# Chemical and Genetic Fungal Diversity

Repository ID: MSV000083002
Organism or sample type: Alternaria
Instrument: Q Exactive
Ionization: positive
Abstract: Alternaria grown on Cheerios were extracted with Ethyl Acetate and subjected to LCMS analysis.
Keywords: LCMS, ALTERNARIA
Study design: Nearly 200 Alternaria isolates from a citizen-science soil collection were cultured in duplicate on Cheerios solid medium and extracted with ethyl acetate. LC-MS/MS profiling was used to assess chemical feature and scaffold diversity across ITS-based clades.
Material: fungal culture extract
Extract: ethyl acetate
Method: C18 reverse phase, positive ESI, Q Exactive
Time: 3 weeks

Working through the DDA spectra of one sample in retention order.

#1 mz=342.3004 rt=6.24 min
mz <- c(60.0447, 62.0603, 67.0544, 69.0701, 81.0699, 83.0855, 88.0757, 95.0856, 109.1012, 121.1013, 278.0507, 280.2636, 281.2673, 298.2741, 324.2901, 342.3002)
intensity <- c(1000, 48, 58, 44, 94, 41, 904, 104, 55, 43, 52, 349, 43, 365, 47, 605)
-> Ion formula probably C20H40NO3+.
Assigned peaks: 60.0447 = C2H6NO+ | 62.0603 = C2H8NO+ | 67.0544 = C5H7+ | 69.0701 = C5H9+ | 81.0699 = C6H9+ | 83.0855 = C6H11+ | 88.0757 = C4H10NO+ | 95.0856 = C7H11+ | 109.1012 = C8H13+ | 121.1013 = C9H13+ | 280.2636 = C18H34NO+ loss of C2H6O2 | 298.2741 = C18H36NO2+ loss of C2H4O | 324.2901 = C20H38NO2+ loss of H2O | 342.3002 = C20H40NO3+ (precursor)

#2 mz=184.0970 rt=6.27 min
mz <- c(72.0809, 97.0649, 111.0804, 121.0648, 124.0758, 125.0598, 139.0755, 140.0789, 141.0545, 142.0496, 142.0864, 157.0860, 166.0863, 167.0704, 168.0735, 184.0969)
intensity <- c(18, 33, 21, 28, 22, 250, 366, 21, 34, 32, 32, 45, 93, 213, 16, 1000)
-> Ion C9H14NO3+, likely [M+H]+ of C9H13NO3; structure open.
Candidates for C9H13NO3 [M+H]+, with the chance of each: 3-Aipta, CC(=O)C1=C(O)C(C(C)C)NC1=O: 0.15 | something else: 0.85
Assigned peaks: 72.0809 = C4H10N+ loss of C5H4O3 | 97.0649 = C6H9O+ loss of C3H5NO2 | 111.0804 = C7H11O+ loss of C2H3NO2 | 121.0648 = C8H9O+ loss of CH5NO2 | 124.0758 = C7H10NO+ loss of C2H4O2 | 125.0598 = C7H9O2+ loss of C2H5NO | 139.0755 = C8H11O2+ loss of CH3NO | 141.0545 = C7H9O3+ loss of C2H5N | 142.0496 = C6H8NO3+ loss of C3H6 | 142.0864 = C7H12NO2+ loss of C2H2O | 157.0860 = C8H13O3+ loss of HCN | 166.0863 = C9H12NO2+ loss of H2O | 167.0704 = C9H11O3+ loss of NH3 | 184.0969 = C9H14NO3+ (precursor)

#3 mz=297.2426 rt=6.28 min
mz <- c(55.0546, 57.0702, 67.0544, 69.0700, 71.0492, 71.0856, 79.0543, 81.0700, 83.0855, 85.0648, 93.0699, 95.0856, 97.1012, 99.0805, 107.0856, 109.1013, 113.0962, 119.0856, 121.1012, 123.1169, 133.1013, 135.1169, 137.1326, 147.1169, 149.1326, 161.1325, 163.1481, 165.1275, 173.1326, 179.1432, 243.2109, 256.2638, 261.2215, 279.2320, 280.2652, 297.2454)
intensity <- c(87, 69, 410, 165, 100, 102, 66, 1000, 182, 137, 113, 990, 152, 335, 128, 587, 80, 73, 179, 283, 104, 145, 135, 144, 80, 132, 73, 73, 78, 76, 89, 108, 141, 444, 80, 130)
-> The ion is C18H33O3+.
Assigned peaks: 55.0546 = C4H7+ | 57.0702 = C4H9+ | 67.0544 = C5H7+ | 69.0700 = C5H9+ | 71.0492 = C4H7O+ | 71.0856 = C5H11+ | 79.0543 = C6H7+ | 81.0700 = C6H9+ | 83.0855 = C6H11+ | 85.0648 = C5H9O+ | 93.0699 = C7H9+ | 95.0856 = C7H11+ | 97.1012 = C7H13+ | 99.0805 = C6H11O+ loss of C12H22O2 | 107.0856 = C8H11+ loss of C10H22O3 | 109.1013 = C8H13+ loss of C10H20O3 | 113.0962 = C7H13O+ loss of C11H20O2 | 119.0856 = C9H11+ loss of C9H22O3 | 121.1012 = C9H13+ loss of C9H20O3 | 123.1169 = C9H15+ loss of C9H18O3 | 133.1013 = C10H13+ loss of C8H20O3 | 135.1169 = C10H15+ loss of C8H18O3 | 137.1326 = C10H17+ loss of C8H16O3 | 147.1169 = C11H15+ loss of C7H18O3 | 149.1326 = C11H17+ loss of C7H16O3 | 161.1325 = C12H17+ loss of C6H16O3 | 163.1481 = C12H19+ loss of C6H14O3 | 165.1275 = C11H17O+ loss of C7H16O2 | 179.1432 = C12H19O+ loss of C6H14O2 | 243.2109 = C18H27+ loss of 3 H2O | 261.2215 = C18H29O+ loss of 2 H2O | 279.2320 = C18H31O2+ loss of H2O | 297.2454 = C18H33O3+ (precursor)

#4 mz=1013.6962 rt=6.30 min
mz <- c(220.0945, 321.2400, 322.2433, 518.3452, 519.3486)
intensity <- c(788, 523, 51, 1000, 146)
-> No annotation.

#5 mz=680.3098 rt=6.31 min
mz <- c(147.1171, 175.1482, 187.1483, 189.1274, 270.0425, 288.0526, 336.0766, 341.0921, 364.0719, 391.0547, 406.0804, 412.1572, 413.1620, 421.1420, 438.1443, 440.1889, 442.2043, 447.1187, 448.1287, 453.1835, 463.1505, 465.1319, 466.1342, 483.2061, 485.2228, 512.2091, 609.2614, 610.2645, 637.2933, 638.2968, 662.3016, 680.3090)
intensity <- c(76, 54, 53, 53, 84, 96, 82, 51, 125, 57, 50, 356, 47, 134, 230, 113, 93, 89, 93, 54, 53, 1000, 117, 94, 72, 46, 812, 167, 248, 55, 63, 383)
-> No confident match or formula.

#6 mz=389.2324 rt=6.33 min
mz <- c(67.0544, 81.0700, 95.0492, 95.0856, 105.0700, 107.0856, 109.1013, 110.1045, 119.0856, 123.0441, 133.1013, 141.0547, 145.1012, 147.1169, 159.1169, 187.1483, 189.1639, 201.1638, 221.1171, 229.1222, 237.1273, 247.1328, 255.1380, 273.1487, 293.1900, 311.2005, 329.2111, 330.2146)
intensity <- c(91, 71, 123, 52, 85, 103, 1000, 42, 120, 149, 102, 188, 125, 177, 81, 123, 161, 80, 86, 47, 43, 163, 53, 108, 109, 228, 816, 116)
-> The ion is C23H33O5+. Likely class: Prenol lipids.
Assigned peaks: 67.0544 = C5H7+ | 81.0700 = C6H9+ | 95.0492 = C6H7O+ | 95.0856 = C7H11+ | 105.0700 = C8H9+ | 107.0856 = C8H11+ | 109.1013 = C8H13+ | 119.0856 = C9H11+ | 123.0441 = C7H7O2+ | 133.1013 = C10H13+ | 141.0547 = C7H9O3+ | 145.1012 = C11H13+ | 147.1169 = C11H15+ | 159.1169 = C12H15+ | 187.1483 = C14H19+ | 189.1639 = C14H21+ | 201.1638 = C15H21+ loss of C8H12O5 | 221.1171 = C13H17O3+ loss of C10H16O2 | 229.1222 = C15H17O2+ loss of C8H16O3 | 247.1328 = C15H19O3+ loss of C8H14O2 | 255.1380 = C17H19O2+ loss of C6H14O3 | 273.1487 = C17H21O3+ loss of C6H12O2 | 293.1900 = C21H25O+ loss of C2H8O4 | 311.2005 = C21H27O2+ loss of C2H6O3 | 329.2111 = C21H29O3+ loss of C2H4O2

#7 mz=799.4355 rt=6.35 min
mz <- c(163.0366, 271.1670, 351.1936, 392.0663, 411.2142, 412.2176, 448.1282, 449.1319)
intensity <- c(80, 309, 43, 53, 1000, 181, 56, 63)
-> Unknown.

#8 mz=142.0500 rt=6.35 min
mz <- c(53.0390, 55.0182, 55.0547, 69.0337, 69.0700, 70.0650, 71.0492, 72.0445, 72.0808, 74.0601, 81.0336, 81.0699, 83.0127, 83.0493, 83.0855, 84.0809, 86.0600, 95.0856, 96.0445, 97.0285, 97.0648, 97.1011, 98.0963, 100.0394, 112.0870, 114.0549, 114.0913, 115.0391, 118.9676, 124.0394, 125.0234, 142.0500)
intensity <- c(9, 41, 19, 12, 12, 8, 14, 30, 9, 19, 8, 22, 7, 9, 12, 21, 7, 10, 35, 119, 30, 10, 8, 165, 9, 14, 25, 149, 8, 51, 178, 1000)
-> The ion is C6H8NO3+.
Assigned peaks: 53.0390 = C4H5+ loss of C2H3NO3 | 55.0182 = C3H3O+ loss of C3H5NO2 | 55.0547 = C4H7+ loss of C2HNO3 | 69.0337 = C4H5O+ loss of C2H3NO2 | 70.0650 = C4H8N+ loss of C2O3 | 71.0492 = C4H7O+ loss of C2HNO2 | 72.0445 = C3H6NO+ loss of C3H2O2 | 81.0336 = C5H5O+ loss of CH3NO2 | 83.0127 = C4H3O2+ loss of C2H5NO | 83.0493 = C5H7O+ loss of CHNO2 | 86.0600 = C4H8NO+ loss of C2O2 | 96.0445 = C5H6NO+ loss of CH2O2 | 97.0285 = C5H5O2+ loss of CH3NO | 100.0394 = C4H6NO2+ loss of C2H2O | 114.0549 = C5H8NO2+ loss of CO | 115.0391 = C5H7O3+ loss of HCN | 124.0394 = C6H6NO2+ loss of H2O | 125.0234 = C6H5O3+ loss of NH3 | 142.0500 = C6H8NO3+ (precursor)

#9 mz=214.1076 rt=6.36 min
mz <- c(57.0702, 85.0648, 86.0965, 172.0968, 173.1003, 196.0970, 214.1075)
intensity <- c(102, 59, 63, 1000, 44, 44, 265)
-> The ion is C10H16NO4+.
Assigned peaks: 57.0702 = C4H9+ loss of C6H7NO4 | 85.0648 = C5H9O+ loss of C5H7NO3 | 86.0965 = C5H12N+ loss of C5H4O4 | 172.0968 = C8H14NO3+ loss of C2H2O | 196.0970 = C10H14NO3+ loss of H2O | 214.1075 = C10H16NO4+ (precursor)

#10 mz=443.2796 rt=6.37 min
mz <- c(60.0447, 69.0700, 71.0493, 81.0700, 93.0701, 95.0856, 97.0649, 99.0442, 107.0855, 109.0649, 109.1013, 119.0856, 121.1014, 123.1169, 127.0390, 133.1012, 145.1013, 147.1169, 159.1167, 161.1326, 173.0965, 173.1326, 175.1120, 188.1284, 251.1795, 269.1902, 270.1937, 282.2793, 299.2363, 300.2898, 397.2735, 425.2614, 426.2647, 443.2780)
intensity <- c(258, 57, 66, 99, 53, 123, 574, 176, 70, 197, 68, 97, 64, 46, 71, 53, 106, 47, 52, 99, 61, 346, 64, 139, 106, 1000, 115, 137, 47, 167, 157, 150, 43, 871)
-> Ion C27H39O5+, likely [M+H]+ of C27H38O5; structure open. Likely class: Steroids and steroid derivatives.
Assigned peaks: 69.0700 = C5H9+ | 71.0493 = C4H7O+ | 81.0700 = C6H9+ | 93.0701 = C7H9+ | 95.0856 = C7H11+ | 97.0649 = C6H9O+ | 99.0442 = C5H7O2+ | 107.0855 = C8H11+ | 109.0649 = C7H9O+ | 109.1013 = C8H13+ | 119.0856 = C9H11+ | 121.1014 = C9H13+ | 123.1169 = C9H15+ | 127.0390 = C6H7O3+ | 133.1012 = C10H13+ | 145.1013 = C11H13+ | 147.1169 = C11H15+ | 159.1167 = C12H15+ | 161.1326 = C12H17+ | 173.0965 = C12H13O+ | 173.1326 = C13H17+ | 175.1120 = C12H15O+ | 251.1795 = C19H23+ loss of C8H16O5 | 269.1902 = C19H25O+ loss of C8H14O4 | 299.2363 = C21H31O+ loss of C6H8O4 | 397.2735 = C26H37O3+ loss of CH2O2 | 443.2780 = C27H39O5+ (precursor)

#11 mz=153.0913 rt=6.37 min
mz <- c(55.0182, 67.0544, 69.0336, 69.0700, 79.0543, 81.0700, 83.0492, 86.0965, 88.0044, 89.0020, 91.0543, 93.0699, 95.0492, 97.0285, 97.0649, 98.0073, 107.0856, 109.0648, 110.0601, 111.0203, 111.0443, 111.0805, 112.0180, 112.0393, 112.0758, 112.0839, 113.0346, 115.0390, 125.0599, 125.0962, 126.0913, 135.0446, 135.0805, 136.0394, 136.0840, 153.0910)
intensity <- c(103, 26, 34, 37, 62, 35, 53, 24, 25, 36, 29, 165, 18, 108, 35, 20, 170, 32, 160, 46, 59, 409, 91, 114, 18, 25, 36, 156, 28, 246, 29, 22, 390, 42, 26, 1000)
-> The ion is C9H13O2+.
Assigned peaks: 55.0182 = C3H3O+ loss of C6H10O | 67.0544 = C5H7+ loss of C4H6O2 | 69.0336 = C4H5O+ loss of C5H8O | 69.0700 = C5H9+ loss of C4H4O2 | 79.0543 = C6H7+ loss of C3H6O2 | 81.0700 = C6H9+ loss of C3H4O2 | 83.0492 = C5H7O+ loss of C4H6O | 91.0543 = C7H7+ loss of C2H6O2 | 93.0699 = C7H9+ loss of C2H4O2 | 95.0492 = C6H7O+ loss of C3H6O | 97.0285 = C5H5O2+ loss of C4H8 | 97.0649 = C6H9O+ loss of C3H4O | 107.0856 = C8H11+ loss of CH2O2 | 109.0648 = C7H9O+ loss of C2H4O | 111.0443 = C6H7O2+ loss of C3H6 | 111.0805 = C7H11O+ loss of C2H2O | 125.0599 = C7H9O2+ loss of C2H4 | 125.0962 = C8H13O+ loss of CO | 135.0805 = C9H11O+ loss of H2O | 153.0910 = C9H13O2+ (precursor)

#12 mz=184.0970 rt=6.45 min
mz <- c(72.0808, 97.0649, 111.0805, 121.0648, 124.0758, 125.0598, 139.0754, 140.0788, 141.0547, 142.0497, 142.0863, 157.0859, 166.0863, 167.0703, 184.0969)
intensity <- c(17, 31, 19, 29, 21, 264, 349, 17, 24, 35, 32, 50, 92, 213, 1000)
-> Ion C9H14NO3+, likely [M+H]+ of C9H13NO3; structure open.
Candidates for C9H13NO3 [M+H]+, with the chance of each: 3-Aipta, CC(=O)C1=C(O)C(C(C)C)NC1=O: 0.15 | something else: 0.85
Assigned peaks: 72.0808 = C4H10N+ loss of C5H4O3 | 97.0649 = C6H9O+ loss of C3H5NO2 | 111.0805 = C7H11O+ loss of C2H3NO2 | 121.0648 = C8H9O+ loss of CH5NO2 | 124.0758 = C7H10NO+ loss of C2H4O2 | 125.0598 = C7H9O2+ loss of C2H5NO | 139.0754 = C8H11O2+ loss of CH3NO | 141.0547 = C7H9O3+ loss of C2H5N | 142.0497 = C6H8NO3+ loss of C3H6 | 142.0863 = C7H12NO2+ loss of C2H2O | 157.0859 = C8H13O3+ loss of HCN | 166.0863 = C9H12NO2+ loss of H2O | 167.0703 = C9H11O3+ loss of NH3 | 184.0969 = C9H14NO3+ (precursor)

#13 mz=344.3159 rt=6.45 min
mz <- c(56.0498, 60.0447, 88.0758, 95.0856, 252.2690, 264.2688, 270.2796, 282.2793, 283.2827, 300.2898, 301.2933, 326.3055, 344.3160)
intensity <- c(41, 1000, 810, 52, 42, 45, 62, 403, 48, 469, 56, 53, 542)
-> Ion C20H42NO3+, likely [M+H]+ of C20H41NO3; structure open.
Candidates for C20H41NO3 [M+H]+, with the chance of each: 4-(hydroxymethyl)-2-methyl-6-tetradecyl-1,3-oxazinan-5-ol, CCCCCCCCCCCCCCC1OC(C)NC(CO)C1O: 0.39 | something else: 0.61
Assigned peaks: 56.0498 = C3H6N+ | 60.0447 = C2H6NO+ | 88.0758 = C4H10NO+ | 95.0856 = C7H11+ | 252.2690 = C17H34N+ loss of C3H8O3 | 264.2688 = C18H34N+ loss of C2H8O3 | 270.2796 = C17H36NO+ loss of C3H6O2 | 282.2793 = C18H36NO+ loss of C2H6O2 | 300.2898 = C18H38NO2+ loss of C2H4O | 326.3055 = C20H40NO2+ loss of H2O | 344.3160 = C20H42NO3+ (precursor)

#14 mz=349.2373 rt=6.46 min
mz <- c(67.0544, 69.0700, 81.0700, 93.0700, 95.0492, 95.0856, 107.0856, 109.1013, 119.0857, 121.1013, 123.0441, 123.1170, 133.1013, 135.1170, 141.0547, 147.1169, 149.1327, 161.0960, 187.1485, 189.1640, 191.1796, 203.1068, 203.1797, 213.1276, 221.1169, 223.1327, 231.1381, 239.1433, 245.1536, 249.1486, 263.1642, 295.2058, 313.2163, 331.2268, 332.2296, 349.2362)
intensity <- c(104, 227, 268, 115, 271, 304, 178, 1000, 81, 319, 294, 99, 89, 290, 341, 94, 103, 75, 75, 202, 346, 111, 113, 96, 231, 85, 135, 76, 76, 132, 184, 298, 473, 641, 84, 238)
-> The ion is C21H33O4+. Likely class: Prenol lipids.
Assigned peaks: 67.0544 = C5H7+ | 69.0700 = C5H9+ | 81.0700 = C6H9+ | 93.0700 = C7H9+ | 95.0492 = C6H7O+ | 95.0856 = C7H11+ | 107.0856 = C8H11+ | 109.1013 = C8H13+ | 119.0857 = C9H11+ | 121.1013 = C9H13+ | 123.0441 = C7H7O2+ | 123.1170 = C9H15+ | 133.1013 = C10H13+ | 135.1170 = C10H15+ | 141.0547 = C7H9O3+ | 147.1169 = C11H15+ | 149.1327 = C11H17+ | 161.0960 = C11H13O+ loss of C10H20O3 | 187.1485 = C14H19+ loss of C7H14O4 | 189.1640 = C14H21+ loss of C7H12O4 | 191.1796 = C14H23+ loss of C7H10O4 | 203.1068 = C13H15O2+ loss of C8H18O2 | 203.1797 = C15H23+ loss of C6H10O4 | 221.1169 = C13H17O3+ loss of C8H16O | 223.1327 = C13H19O3+ loss of C8H14O | 231.1381 = C15H19O2+ loss of C6H14O2 | 245.1536 = C16H21O2+ loss of C5H12O2 | 249.1486 = C15H21O3+ loss of C6H12O | 263.1642 = C16H23O3+ loss of C5H10O | 295.2058 = C21H27O+ loss of 3 H2O | 313.2163 = C21H29O2+ loss of 2 H2O | 331.2268 = C21H31O3+ loss of H2O | 349.2362 = C21H33O4+ (precursor)

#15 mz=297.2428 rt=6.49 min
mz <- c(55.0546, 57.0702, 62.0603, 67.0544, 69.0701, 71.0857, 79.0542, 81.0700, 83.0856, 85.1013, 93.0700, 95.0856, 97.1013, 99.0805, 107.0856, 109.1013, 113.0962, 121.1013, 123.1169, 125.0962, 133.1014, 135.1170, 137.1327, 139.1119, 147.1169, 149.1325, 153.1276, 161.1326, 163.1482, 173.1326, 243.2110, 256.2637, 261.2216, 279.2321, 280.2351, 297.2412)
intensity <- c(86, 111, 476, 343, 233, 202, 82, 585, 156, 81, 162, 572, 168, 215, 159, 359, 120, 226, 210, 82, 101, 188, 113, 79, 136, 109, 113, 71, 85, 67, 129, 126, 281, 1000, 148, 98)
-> The ion is C18H33O3+.
Assigned peaks: 55.0546 = C4H7+ | 57.0702 = C4H9+ | 67.0544 = C5H7+ | 69.0701 = C5H9+ | 71.0857 = C5H11+ | 79.0542 = C6H7+ | 81.0700 = C6H9+ | 83.0856 = C6H11+ | 85.1013 = C6H13+ | 93.0700 = C7H9+ | 95.0856 = C7H11+ | 97.1013 = C7H13+ | 99.0805 = C6H11O+ loss of C12H22O2 | 107.0856 = C8H11+ loss of C10H22O3 | 109.1013 = C8H13+ loss of C10H20O3 | 113.0962 = C7H13O+ loss of C11H20O2 | 121.1013 = C9H13+ loss of C9H20O3 | 123.1169 = C9H15+ loss of C9H18O3 | 125.0962 = C8H13O+ loss of C10H20O2 | 133.1014 = C10H13+ loss of C8H20O3 | 135.1170 = C10H15+ loss of C8H18O3 | 137.1327 = C10H17+ loss of C8H16O3 | 139.1119 = C9H15O+ loss of C9H18O2 | 147.1169 = C11H15+ loss of C7H18O3 | 149.1325 = C11H17+ loss of C7H16O3 | 153.1276 = C10H17O+ loss of C8H16O2 | 161.1326 = C12H17+ loss of C6H16O3 | 163.1482 = C12H19+ loss of C6H14O3 | 243.2110 = C18H27+ loss of 3 H2O | 261.2216 = C18H29O+ loss of 2 H2O | 279.2321 = C18H31O2+ loss of H2O | 297.2412 = C18H33O3+ (precursor)

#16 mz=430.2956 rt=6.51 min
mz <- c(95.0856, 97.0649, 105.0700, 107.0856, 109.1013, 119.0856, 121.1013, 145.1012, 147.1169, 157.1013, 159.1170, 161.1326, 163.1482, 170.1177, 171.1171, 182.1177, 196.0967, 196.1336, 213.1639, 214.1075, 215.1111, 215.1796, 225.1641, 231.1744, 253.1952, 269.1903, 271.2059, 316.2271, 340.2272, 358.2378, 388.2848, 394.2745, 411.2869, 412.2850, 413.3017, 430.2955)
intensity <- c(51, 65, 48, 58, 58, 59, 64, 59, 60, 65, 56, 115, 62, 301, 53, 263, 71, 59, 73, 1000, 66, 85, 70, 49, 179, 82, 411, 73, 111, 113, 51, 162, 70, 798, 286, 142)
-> Level 3: C26H39NO4 | [M+H]+ | CCC(C)c1c(O)c(C(=O)C2C3C(C)CC(C)CC3C=CC2C2(C)OC2C)c(O)n1C or isomer.
Assigned peaks: 95.0856 = C7H11+ | 97.0649 = C6H9O+ | 105.0700 = C8H9+ | 107.0856 = C8H11+ | 109.1013 = C8H13+ | 119.0856 = C9H11+ | 121.1013 = C9H13+ | 145.1012 = C11H13+ | 147.1169 = C11H15+ | 159.1170 = C12H15+ | 161.1326 = C12H17+ | 163.1482 = C12H19+ | 170.1177 = C9H16NO2+ | 171.1171 = C13H15+ | 182.1177 = C10H16NO2+ | 196.0967 = C10H14NO3+ | 196.1336 = C11H18NO2+ | 213.1639 = C16H21+ | 214.1075 = C10H16NO4+ | 215.1796 = C16H23+ | 225.1641 = C17H21+ | 231.1744 = C16H23O+ loss of C10H17NO3 | 316.2271 = C20H30NO2+ loss of C6H10O2 | 340.2272 = C22H30NO2+ loss of C4H10O2 | 358.2378 = C22H32NO3+ loss of C4H8O | 388.2848 = C24H38NO3+ loss of C2H2O | 394.2745 = C26H36NO2+ loss of 2 H2O | 412.2850 = C26H38NO3+ loss of H2O | 430.2955 = C26H40NO4+ (precursor)

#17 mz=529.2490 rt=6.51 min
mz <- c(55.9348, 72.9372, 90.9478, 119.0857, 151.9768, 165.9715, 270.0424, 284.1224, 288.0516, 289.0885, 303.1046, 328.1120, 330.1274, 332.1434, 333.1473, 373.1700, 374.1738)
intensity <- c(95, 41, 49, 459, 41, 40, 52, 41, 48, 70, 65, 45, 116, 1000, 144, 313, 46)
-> No confident match or formula.

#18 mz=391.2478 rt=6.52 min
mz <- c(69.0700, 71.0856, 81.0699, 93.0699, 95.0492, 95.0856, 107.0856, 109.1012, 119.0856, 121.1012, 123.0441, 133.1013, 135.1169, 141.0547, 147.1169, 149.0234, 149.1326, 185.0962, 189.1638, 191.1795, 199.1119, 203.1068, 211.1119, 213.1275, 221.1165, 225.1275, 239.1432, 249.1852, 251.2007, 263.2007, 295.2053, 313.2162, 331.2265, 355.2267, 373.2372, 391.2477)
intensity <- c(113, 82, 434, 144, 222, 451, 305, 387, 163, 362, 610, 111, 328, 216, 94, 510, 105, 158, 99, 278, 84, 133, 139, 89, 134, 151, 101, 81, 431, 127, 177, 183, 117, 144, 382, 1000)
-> The ion is C23H35O5+. Likely class: Prenol lipids.
Assigned peaks: 69.0700 = C5H9+ | 71.0856 = C5H11+ | 81.0699 = C6H9+ | 93.0699 = C7H9+ | 95.0492 = C6H7O+ | 95.0856 = C7H11+ | 107.0856 = C8H11+ | 109.1012 = C8H13+ | 119.0856 = C9H11+ | 121.1012 = C9H13+ | 123.0441 = C7H7O2+ | 133.1013 = C10H13+ | 135.1169 = C10H15+ | 141.0547 = C7H9O3+ | 147.1169 = C11H15+ | 149.0234 = C8H5O3+ | 149.1326 = C11H17+ | 185.0962 = C13H13O+ | 189.1638 = C14H21+ | 191.1795 = C14H23+ | 199.1119 = C14H15O+ loss of C9H20O4 | 203.1068 = C13H15O2+ loss of C10H20O3 | 211.1119 = C15H15O+ loss of C8H20O4 | 213.1275 = C15H17O+ loss of C8H18O4 | 221.1165 = C13H17O3+ loss of C10H18O2 | 249.1852 = C16H25O2+ loss of C7H10O3 | 251.2007 = C16H27O2+ loss of C7H8O3 | 263.2007 = C17H27O2+ loss of C6H8O3 | 295.2053 = C21H27O+ loss of C2H8O4 | 313.2162 = C21H29O2+ loss of C2H6O3 | 331.2265 = C21H31O3+ loss of C2H4O2 | 355.2267 = C23H31O3+ loss of 2 H2O | 373.2372 = C23H33O4+ loss of H2O | 391.2477 = C23H35O5+ (precursor)
